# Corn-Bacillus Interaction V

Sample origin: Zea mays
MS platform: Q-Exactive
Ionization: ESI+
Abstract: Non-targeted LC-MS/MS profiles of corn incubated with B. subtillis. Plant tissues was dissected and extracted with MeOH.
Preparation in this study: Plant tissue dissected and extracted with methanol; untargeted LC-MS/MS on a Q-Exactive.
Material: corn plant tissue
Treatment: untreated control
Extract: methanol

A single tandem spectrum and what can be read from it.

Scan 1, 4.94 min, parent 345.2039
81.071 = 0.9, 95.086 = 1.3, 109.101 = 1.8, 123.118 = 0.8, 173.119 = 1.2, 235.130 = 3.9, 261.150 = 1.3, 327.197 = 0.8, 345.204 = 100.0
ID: Likely formula C19H30O4 ([M+Na]+, ion C19H30NaO4+). Confidence 0.96.
Annotated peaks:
m/z 345.204 C19H30NaO4+ precursor
m/z 261.150 C16H21O3+ (C3H9NaO lost)
m/z 235.130 C12H20NaO3+
m/z 123.118 C9H15+
m/z 109.101 C8H13+
m/z 95.086 C7H11+
m/z 81.071 C6H9+
